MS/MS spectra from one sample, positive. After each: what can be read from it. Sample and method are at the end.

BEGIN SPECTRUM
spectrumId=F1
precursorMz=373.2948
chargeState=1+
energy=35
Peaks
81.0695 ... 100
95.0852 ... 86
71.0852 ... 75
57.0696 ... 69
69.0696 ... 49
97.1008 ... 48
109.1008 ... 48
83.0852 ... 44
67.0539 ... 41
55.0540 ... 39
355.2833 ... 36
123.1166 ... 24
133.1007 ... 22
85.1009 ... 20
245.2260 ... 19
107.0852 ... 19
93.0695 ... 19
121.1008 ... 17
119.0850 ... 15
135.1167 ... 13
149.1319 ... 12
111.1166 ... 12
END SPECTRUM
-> Composition C21H41O5+; not identified further. Observed at 60 s.
Peak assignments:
- 355.2833 = C21H39O4+ (H2O lost)
- 245.2260 = C18H29+
- 149.1319 = C11H17+
- 135.1167 = C10H15+
- 133.1007 = C10H13+
- 123.1166 = C9H15+
- 121.1008 = C9H13+
- 119.0850 = C9H11+
- 111.1166 = C8H15+
- 109.1008 = C8H13+
- 107.0852 = C8H11+
- 97.1008 = C7H13+
- 95.0852 = C7H11+
- 93.0695 = C7H9+
- 85.1009 = C6H13+
- 83.0852 = C6H11+
- 81.0695 = C6H9+
- 71.0852 = C5H11+
- 69.0696 = C5H9+
- 67.0539 = C5H7+
- 57.0696 = C4H9+
- 55.0540 = C4H7+

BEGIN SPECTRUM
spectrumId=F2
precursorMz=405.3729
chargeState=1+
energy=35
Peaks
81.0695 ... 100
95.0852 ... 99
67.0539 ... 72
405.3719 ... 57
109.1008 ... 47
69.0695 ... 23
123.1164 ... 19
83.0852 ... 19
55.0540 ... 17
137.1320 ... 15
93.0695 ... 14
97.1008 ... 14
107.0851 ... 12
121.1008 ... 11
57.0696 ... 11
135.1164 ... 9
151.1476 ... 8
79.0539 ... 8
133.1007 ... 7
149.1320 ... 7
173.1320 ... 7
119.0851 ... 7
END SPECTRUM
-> Composition C27H49O2+; not identified further. Class: Fatty Acyls. Observed at 82 s.
Peak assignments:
- 405.3719 = precursor
- 173.1320 = C13H17+
- 151.1476 = C11H19+
- 149.1320 = C11H17+
- 137.1320 = C10H17+
- 135.1164 = C10H15+
- 133.1007 = C10H13+
- 123.1164 = C9H15+
- 121.1008 = C9H13+
- 119.0851 = C9H11+
- 109.1008 = C8H13+
- 107.0851 = C8H11+
- 97.1008 = C7H13+
- 95.0852 = C7H11+
- 93.0695 = C7H9+
- 83.0852 = C6H11+
- 81.0695 = C6H9+
- 79.0539 = C6H7+
- 69.0695 = C5H9+
- 67.0539 = C5H7+
- 57.0696 = C4H9+
- 55.0540 = C4H7+

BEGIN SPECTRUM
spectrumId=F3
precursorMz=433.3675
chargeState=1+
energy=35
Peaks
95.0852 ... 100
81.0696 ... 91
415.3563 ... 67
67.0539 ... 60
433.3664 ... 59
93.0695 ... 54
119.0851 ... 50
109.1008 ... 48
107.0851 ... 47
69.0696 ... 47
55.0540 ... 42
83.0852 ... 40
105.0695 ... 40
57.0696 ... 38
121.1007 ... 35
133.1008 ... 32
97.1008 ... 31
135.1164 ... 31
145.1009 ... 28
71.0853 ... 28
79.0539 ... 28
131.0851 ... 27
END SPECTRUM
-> Composition C28H49O3+; not identified further. Observed at 82 s.
Peak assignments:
- 433.3664 = precursor
- 415.3563 = C28H47O2+ (H2O lost)
- 145.1009 = C11H13+
- 135.1164 = C10H15+
- 133.1008 = C10H13+
- 131.0851 = C10H11+
- 121.1007 = C9H13+
- 119.0851 = C9H11+
- 109.1008 = C8H13+
- 107.0851 = C8H11+
- 105.0695 = C8H9+
- 97.1008 = C7H13+
- 95.0852 = C7H11+
- 93.0695 = C7H9+
- 83.0852 = C6H11+
- 81.0696 = C6H9+
- 79.0539 = C6H7+
- 71.0853 = C5H11+
- 69.0696 = C5H9+
- 67.0539 = C5H7+
- 57.0696 = C4H9+
- 55.0540 = C4H7+

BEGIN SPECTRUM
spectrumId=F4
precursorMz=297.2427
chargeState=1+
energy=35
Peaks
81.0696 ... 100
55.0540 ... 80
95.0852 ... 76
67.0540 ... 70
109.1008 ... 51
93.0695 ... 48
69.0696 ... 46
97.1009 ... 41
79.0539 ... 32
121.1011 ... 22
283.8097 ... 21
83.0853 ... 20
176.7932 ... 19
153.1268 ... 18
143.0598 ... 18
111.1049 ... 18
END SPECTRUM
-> Composition C18H33O3+; not identified further. Observed at 80 s.
Peak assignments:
- 153.1268 = C10H17O+
- 121.1011 = C9H13+
- 109.1008 = C8H13+
- 97.1009 = C7H13+
- 95.0852 = C7H11+
- 93.0695 = C7H9+
- 83.0853 = C6H11+
- 81.0696 = C6H9+
- 79.0539 = C6H7+
- 69.0696 = C5H9+
- 67.0540 = C5H7+
- 55.0540 = C4H7+

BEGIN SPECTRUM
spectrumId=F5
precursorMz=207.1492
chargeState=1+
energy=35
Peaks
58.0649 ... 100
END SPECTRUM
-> Ion C12H19N2O+, likely [M+H]+ of C12H18N2O; structure open. Observed at 106 s.
Candidates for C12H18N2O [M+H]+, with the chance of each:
- Norlidocaine, CCNCC(=O)Nc1c(C)cccc1C: 43%
- 2-amino-2',6'-butyroxylidide, CCC(N)C(=O)Nc1c(C)cccc1C: 3%
- other: 54%
Peak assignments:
- 58.0649 = C3H8N+

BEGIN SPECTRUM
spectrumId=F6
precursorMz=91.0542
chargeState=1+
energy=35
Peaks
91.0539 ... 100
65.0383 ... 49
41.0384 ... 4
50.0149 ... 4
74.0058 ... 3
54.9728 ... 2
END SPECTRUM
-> Composition C7H7+; not identified further. Observed at 83 s.
Peak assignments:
- 91.0539 = precursor
- 65.0383 = C5H5+ (C2H2 lost)
- 41.0384 = C3H5+ (C4H2 lost)

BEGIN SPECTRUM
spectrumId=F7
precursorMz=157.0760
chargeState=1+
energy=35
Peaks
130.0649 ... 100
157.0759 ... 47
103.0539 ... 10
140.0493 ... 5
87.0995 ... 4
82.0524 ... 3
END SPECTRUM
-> Composition C10H9N2+; not identified further. May be an in-source fragment. Observed at 111 s.
Peak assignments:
- 157.0759 = precursor
- 140.0493 = C10H6N+ (NH3 lost)
- 130.0649 = C9H8N+ (HCN lost)
- 103.0539 = C8H7+ (C2H2N2 lost)

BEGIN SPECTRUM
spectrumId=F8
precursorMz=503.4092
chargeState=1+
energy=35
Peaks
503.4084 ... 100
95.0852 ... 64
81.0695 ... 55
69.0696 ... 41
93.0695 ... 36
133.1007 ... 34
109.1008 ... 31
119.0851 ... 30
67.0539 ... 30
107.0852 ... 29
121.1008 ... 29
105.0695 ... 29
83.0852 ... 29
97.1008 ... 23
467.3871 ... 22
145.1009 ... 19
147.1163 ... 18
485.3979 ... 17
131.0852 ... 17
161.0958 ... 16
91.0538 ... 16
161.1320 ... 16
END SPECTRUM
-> Composition C32H55O4+; not identified further. Observed at 85 s.
Peak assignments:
- 503.4084 = precursor
- 485.3979 = C32H53O3+ (H2O lost)
- 467.3871 = C32H51O2+ (2 H2O lost)
- 161.1320 = C12H17+
- 161.0958 = C11H13O+
- 147.1163 = C11H15+
- 145.1009 = C11H13+
- 133.1007 = C10H13+
- 131.0852 = C10H11+
- 121.1008 = C9H13+
- 119.0851 = C9H11+
- 109.1008 = C8H13+
- 107.0852 = C8H11+
- 105.0695 = C8H9+
- 97.1008 = C7H13+
- 95.0852 = C7H11+
- 93.0695 = C7H9+
- 91.0538 = C7H7+
- 83.0852 = C6H11+
- 81.0695 = C6H9+
- 69.0696 = C5H9+
- 67.0539 = C5H7+

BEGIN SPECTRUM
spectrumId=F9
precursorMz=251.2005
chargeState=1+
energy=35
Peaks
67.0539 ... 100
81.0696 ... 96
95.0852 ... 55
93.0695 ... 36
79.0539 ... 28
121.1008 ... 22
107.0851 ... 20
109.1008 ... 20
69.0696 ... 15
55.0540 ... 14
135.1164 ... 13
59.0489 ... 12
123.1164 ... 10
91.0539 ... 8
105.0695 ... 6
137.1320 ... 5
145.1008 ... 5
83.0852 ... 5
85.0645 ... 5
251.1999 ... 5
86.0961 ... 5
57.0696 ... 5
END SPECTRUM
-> Composition C16H27O2+; not identified further. Class: Fatty Acyls. Observed at 82 s.
Peak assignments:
- 251.1999 = precursor
- 137.1320 = C10H17+
- 135.1164 = C10H15+
- 123.1164 = C9H15+
- 121.1008 = C9H13+
- 109.1008 = C8H13+
- 107.0851 = C8H11+
- 105.0695 = C8H9+
- 95.0852 = C7H11+
- 93.0695 = C7H9+
- 91.0539 = C7H7+
- 85.0645 = C5H9O+
- 83.0852 = C6H11+
- 81.0696 = C6H9+
- 79.0539 = C6H7+
- 69.0696 = C5H9+
- 67.0539 = C5H7+
- 59.0489 = C3H7O+
- 57.0696 = C4H9+
- 55.0540 = C4H7+

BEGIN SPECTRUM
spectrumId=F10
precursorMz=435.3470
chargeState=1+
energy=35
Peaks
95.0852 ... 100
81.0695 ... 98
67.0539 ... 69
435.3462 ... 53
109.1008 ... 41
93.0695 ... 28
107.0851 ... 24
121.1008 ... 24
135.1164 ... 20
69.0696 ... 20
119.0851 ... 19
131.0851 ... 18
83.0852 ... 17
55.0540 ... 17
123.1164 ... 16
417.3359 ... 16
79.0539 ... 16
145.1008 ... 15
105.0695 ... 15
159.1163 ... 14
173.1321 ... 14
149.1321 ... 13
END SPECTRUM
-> Composition C27H47O4+; not identified further. Observed at 81 s.
Peak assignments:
- 435.3462 = precursor
- 417.3359 = C27H45O3+ (H2O lost)
- 173.1321 = C13H17+
- 159.1163 = C12H15+
- 149.1321 = C11H17+
- 145.1008 = C11H13+
- 135.1164 = C10H15+
- 131.0851 = C10H11+
- 123.1164 = C9H15+
- 121.1008 = C9H13+
- 119.0851 = C9H11+
- 109.1008 = C8H13+
- 107.0851 = C8H11+
- 105.0695 = C8H9+
- 95.0852 = C7H11+
- 93.0695 = C7H9+
- 83.0852 = C6H11+
- 81.0695 = C6H9+
- 79.0539 = C6H7+
- 69.0696 = C5H9+
- 67.0539 = C5H7+
- 55.0540 = C4H7+

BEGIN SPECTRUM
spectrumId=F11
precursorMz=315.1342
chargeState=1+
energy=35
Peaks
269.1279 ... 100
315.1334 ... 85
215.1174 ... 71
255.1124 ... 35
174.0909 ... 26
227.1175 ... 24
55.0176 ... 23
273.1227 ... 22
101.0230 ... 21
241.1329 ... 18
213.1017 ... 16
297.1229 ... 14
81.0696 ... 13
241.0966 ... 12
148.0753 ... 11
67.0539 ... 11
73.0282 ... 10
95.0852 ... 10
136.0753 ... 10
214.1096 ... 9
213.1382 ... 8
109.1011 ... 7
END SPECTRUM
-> Ion C17H19N2O4+, likely [M+H]+ of C17H18N2O4; structure open. Observed at 86 s.
Peak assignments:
- 315.1334 = precursor
- 297.1229 = C17H17N2O3+ (H2O lost)
- 273.1227 = C15H17N2O3+ (C2H2O lost)
- 269.1279 = C16H17N2O2+ (CH2O2 lost)
- 255.1124 = C15H15N2O2+ (C2H4O2 lost)
- 241.1329 = C15H17N2O+ (C2H2O3 lost)
- 241.0966 = C14H13N2O2+ (C3H6O2 lost)
- 227.1175 = C14H15N2O+ (C3H4O3 lost)
- 215.1174 = C13H15N2O+
- 213.1382 = C14H17N2+
- 213.1017 = C13H13N2O+
- 174.0909 = C11H12NO+
- 148.0753 = C9H10NO+
- 136.0753 = C8H10NO+
- 109.1011 = C8H13+
- 101.0230 = C4H5O3+
- 95.0852 = C7H11+
- 81.0696 = C6H9+
- 73.0282 = C3H5O2+
- 67.0539 = C5H7+
- 55.0176 = C3H3O+

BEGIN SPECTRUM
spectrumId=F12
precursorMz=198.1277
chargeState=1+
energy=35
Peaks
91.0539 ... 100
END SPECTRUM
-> Composition C14H16N+; not identified further. Observed at 75 s.
Peak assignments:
- 91.0539 = C7H7+

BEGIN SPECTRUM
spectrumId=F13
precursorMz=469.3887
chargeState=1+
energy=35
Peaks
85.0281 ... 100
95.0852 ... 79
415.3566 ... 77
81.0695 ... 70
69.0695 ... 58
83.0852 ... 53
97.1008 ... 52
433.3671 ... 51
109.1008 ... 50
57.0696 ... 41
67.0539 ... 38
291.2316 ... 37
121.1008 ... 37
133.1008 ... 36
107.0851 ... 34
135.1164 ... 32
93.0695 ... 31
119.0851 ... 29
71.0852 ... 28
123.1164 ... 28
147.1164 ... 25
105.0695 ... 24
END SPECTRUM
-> Best formula C28H52O5 as [M+H]+; not identified further. Observed at 81 s.
Peak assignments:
- 433.3671 = C28H49O3+ (2 H2O lost)
- 415.3566 = C28H47O2+ (3 H2O lost)
- 147.1164 = C11H15+
- 135.1164 = C10H15+
- 133.1008 = C10H13+
- 123.1164 = C9H15+
- 121.1008 = C9H13+
- 119.0851 = C9H11+
- 109.1008 = C8H13+
- 107.0851 = C8H11+
- 105.0695 = C8H9+
- 97.1008 = C7H13+
- 95.0852 = C7H11+
- 93.0695 = C7H9+
- 85.0281 = C4H5O2+
- 83.0852 = C6H11+
- 81.0695 = C6H9+
- 71.0852 = C5H11+
- 69.0695 = C5H9+
- 67.0539 = C5H7+
- 57.0696 = C4H9+

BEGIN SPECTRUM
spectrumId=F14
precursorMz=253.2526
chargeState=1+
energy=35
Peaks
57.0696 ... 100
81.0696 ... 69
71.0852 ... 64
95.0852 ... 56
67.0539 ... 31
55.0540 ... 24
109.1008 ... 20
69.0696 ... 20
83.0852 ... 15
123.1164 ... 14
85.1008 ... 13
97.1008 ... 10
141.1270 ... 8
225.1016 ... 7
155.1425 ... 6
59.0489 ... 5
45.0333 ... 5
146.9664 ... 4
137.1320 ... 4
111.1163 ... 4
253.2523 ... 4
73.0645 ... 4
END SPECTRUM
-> Composition C17H33O+; not identified further. Class: Fatty Acyls. Observed at 80 s.
Peak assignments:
- 253.2523 = precursor
- 155.1425 = C10H19O+ (C7H14 lost)
- 141.1270 = C9H17O+
- 123.1164 = C9H15+
- 109.1008 = C8H13+
- 97.1008 = C7H13+
- 95.0852 = C7H11+
- 85.1008 = C6H13+
- 83.0852 = C6H11+
- 81.0696 = C6H9+
- 71.0852 = C5H11+
- 69.0696 = C5H9+
- 67.0539 = C5H7+
- 59.0489 = C3H7O+
- 57.0696 = C4H9+
- 55.0540 = C4H7+
- 45.0333 = C2H5O+

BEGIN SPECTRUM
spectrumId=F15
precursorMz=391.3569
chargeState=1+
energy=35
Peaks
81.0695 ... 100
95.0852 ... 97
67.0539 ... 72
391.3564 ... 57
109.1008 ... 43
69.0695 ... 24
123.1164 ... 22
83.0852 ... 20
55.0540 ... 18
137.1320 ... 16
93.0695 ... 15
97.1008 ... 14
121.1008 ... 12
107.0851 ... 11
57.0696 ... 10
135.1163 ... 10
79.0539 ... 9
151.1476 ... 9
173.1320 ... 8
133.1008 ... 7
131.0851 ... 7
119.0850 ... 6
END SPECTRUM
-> Composition C26H47O2+; not identified further. Class: Fatty Acyls. Observed at 82 s.
Peak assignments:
- 391.3564 = precursor
- 173.1320 = C13H17+
- 151.1476 = C11H19+
- 137.1320 = C10H17+
- 135.1163 = C10H15+
- 133.1008 = C10H13+
- 131.0851 = C10H11+
- 123.1164 = C9H15+
- 121.1008 = C9H13+
- 119.0850 = C9H11+
- 109.1008 = C8H13+
- 107.0851 = C8H11+
- 97.1008 = C7H13+
- 95.0852 = C7H11+
- 93.0695 = C7H9+
- 83.0852 = C6H11+
- 81.0695 = C6H9+
- 79.0539 = C6H7+
- 69.0695 = C5H9+
- 67.0539 = C5H7+
- 57.0696 = C4H9+
- 55.0540 = C4H7+

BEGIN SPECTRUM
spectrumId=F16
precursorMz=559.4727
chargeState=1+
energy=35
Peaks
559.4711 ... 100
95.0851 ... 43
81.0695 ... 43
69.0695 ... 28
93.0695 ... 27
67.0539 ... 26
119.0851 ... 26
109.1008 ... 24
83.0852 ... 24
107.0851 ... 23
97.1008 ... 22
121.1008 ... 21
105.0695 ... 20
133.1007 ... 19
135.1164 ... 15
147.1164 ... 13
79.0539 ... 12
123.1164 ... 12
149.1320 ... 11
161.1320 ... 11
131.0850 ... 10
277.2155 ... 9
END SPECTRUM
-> Tentative composition C36H63O4+. Observed at 81 s.
Peak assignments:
- 559.4711 = precursor
- 277.2155 = C18H29O2+
- 161.1320 = C12H17+
- 149.1320 = C11H17+
- 147.1164 = C11H15+
- 135.1164 = C10H15+
- 133.1007 = C10H13+
- 131.0850 = C10H11+
- 123.1164 = C9H15+
- 121.1008 = C9H13+
- 119.0851 = C9H11+
- 109.1008 = C8H13+
- 107.0851 = C8H11+
- 105.0695 = C8H9+
- 97.1008 = C7H13+
- 95.0851 = C7H11+
- 93.0695 = C7H9+
- 83.0852 = C6H11+
- 81.0695 = C6H9+
- 79.0539 = C6H7+
- 69.0695 = C5H9+
- 67.0539 = C5H7+

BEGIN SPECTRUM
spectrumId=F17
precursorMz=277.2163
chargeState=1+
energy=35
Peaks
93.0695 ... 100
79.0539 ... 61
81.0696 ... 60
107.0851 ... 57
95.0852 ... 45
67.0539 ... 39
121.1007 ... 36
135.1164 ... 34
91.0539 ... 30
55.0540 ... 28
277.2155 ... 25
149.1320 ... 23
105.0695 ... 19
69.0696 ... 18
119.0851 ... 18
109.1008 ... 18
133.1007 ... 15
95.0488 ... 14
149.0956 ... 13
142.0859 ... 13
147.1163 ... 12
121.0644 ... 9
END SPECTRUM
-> Composition C18H29O2+; not identified further. Observed at 82 s.
Peak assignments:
- 277.2155 = precursor
- 149.1320 = C11H17+
- 149.0956 = C10H13O+
- 147.1163 = C11H15+
- 135.1164 = C10H15+
- 133.1007 = C10H13+
- 121.1007 = C9H13+
- 121.0644 = C8H9O+
- 119.0851 = C9H11+
- 109.1008 = C8H13+
- 107.0851 = C8H11+
- 105.0695 = C8H9+
- 95.0852 = C7H11+
- 95.0488 = C6H7O+
- 93.0695 = C7H9+
- 91.0539 = C7H7+
- 81.0696 = C6H9+
- 79.0539 = C6H7+
- 69.0696 = C5H9+
- 67.0539 = C5H7+
- 55.0540 = C4H7+

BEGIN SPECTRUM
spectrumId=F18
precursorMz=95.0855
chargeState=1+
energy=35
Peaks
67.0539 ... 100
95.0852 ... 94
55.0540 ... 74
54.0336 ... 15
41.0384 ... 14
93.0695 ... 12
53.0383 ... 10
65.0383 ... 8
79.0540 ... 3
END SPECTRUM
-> Composition C7H11+; not identified further. Observed at 83 s.
Peak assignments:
- 95.0852 = precursor
- 67.0539 = C5H7+ (C2H4 lost)
- 65.0383 = C5H5+ (C2H6 lost)
- 55.0540 = C4H7+ (C3H4 lost)
- 53.0383 = C4H5+ (C3H6 lost)
- 41.0384 = C3H5+ (C4H6 lost)

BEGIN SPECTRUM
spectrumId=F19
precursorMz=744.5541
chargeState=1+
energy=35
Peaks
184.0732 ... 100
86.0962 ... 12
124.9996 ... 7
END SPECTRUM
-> Composition C41H79NO8P+; not identified further. Class: Glycerophospholipids. Observed at 69 s.
Peak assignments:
- 184.0732 = C5H15NO4P+
- 124.9996 = C2H6O4P+
- 86.0962 = C5H12N+

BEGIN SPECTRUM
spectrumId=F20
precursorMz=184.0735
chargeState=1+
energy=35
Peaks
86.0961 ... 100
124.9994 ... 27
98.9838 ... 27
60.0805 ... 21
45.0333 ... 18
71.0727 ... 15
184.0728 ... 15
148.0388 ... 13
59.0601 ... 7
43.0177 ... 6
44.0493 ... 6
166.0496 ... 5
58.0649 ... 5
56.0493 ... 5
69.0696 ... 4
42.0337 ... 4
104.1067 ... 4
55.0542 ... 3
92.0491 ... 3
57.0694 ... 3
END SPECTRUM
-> [M]+ of C5H15NO4P. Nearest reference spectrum Phosphocholine, C[N+](C)(C)CCOP(=O)(O)O; the fit is partial, so an isomer is as likely. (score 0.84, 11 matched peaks). Observed at 99 s.
Peak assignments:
- 184.0728 = precursor
- 124.9994 = C2H6O4P+ (C3H9N lost)
- 104.1067 = C5H14NO+ (HPO3 lost)
- 98.9838 = H4O4P+ (C5H11N lost)
- 86.0961 = C5H12N+ (H3PO4 lost)
- 60.0805 = C3H10N+
- 58.0649 = C3H8N+
- 56.0493 = C3H6N+
- 45.0333 = C2H5O+
- 44.0493 = C2H6N+
- 42.0337 = C2H4N+

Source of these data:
Species: Homo sapiens
Instrument: Thermo Orbitrap Fusion Lumos Tribrid
Treatment: CD19 CAR T cell therapy
Time: day 28 after CAR T infusion
Clinical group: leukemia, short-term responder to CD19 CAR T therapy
Method: HILIC positive
Material: bone marrow serum
Run details: sample source: Bone marrow serum
Project: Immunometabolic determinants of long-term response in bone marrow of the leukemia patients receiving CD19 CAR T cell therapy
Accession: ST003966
